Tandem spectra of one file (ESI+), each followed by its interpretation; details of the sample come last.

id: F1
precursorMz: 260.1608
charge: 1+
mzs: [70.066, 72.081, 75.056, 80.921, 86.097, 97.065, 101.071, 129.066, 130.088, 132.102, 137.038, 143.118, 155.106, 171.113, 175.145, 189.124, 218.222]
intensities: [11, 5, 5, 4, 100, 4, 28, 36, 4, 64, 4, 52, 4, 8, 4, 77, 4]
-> Ion C11H22N3O4+, likely [M+H]+ of C11H21N3O4; structure open. Class: Polypeptides. (p = 0.99). Observed at 57 s.
Peak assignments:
189.124 C8H17N2O3+ (loss of C3H5NO)
175.145 C8H19N2O2+ (loss of C3H3NO2)
171.113 C8H15N2O2+ (loss of C3H7NO2)
143.118 C7H15N2O+
132.102 C6H14NO2+
129.066 C5H9N2O2+
101.071 C4H9N2O+
97.065 C6H9O+
86.097 C5H12N+
75.056 C2H7N2O+
72.081 C4H10N+
70.066 C4H8N+
Candidates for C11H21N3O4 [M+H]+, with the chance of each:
Ala-Gly-Leu, CC(C)CC(NC(=O)CNC(=O)C(C)N)C(=O)O (0.45)
Ala-Gly-Ile, CCC(C)C(NC(=O)CNC(=O)C(C)N)C(=O)O (0.07)
other (0.48)

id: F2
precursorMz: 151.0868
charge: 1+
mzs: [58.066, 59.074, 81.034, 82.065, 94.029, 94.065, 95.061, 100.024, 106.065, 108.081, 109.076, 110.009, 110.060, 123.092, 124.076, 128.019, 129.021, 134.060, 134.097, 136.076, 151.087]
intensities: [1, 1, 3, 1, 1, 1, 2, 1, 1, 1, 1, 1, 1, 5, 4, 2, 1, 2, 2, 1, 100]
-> The ion is C8H11N2O+. Possibly formed in the source. (p = 1.00). Observed at 55 s.
Peak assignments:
151.087 C8H11N2O+ (precursor)
134.060 C8H8NO+ (loss of NH3)
124.076 C7H10NO+ (loss of HCN)
123.092 C7H11N2+ (loss of CO)
110.060 C6H8NO+ (loss of C2H3N)
109.076 C6H9N2+ (loss of C2H2O)
108.081 C7H10N+ (loss of HNCO)
106.065 C7H8N+ (loss of CH3NO)
95.061 C5H7N2+ (loss of C3H4O)
94.065 C6H8N+ (loss of C2H3NO)
94.029 C5H4NO+ (loss of C3H7N)
82.065 C5H8N+ (loss of C3H3NO)
81.034 C5H5O+ (loss of C3H6N2)
58.066 C3H8N+ (loss of C5H3NO)

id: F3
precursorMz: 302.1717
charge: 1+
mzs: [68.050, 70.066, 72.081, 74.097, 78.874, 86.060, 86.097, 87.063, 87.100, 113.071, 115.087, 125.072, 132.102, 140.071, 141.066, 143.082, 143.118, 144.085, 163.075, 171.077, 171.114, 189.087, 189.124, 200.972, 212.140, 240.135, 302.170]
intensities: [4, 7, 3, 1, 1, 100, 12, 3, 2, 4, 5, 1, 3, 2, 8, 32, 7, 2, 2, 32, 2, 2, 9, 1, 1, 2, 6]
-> Ion C13H24N3O5+, likely [M+H]+ of C13H23N3O5; structure open. Class: Carboxylic acids and derivatives. (p = 0.98). Observed at 57 s.
Peak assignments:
302.170 C13H24N3O5+ (precursor)
189.124 C8H17N2O3+
171.077 C7H11N2O3+
143.118 C7H15N2O+
143.082 C6H11N2O2+
141.066 C6H9N2O2+
115.087 C5H11N2O+
86.097 C5H12N+
86.060 C4H8NO+
70.066 C4H8N+
Candidates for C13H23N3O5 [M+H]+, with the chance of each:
CC(C)CC(NC(=O)CNC(=O)C1CC(O)CN1)C(=O)O (in silico) (0.10)
CCC(C)C(NC(=O)CNC(=O)C1CC(O)CN1)C(=O)O (in silico) (0.06)
other (0.84)

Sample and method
Source: Homo sapiens
Mass spectrometer: Q Exactive
Treatment: hydrogen peroxide bleaching
Material: tooth crown (enamel and dentin)
Method: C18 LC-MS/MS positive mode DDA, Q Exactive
Study: phase 3 300 human teeth samples
MassIVE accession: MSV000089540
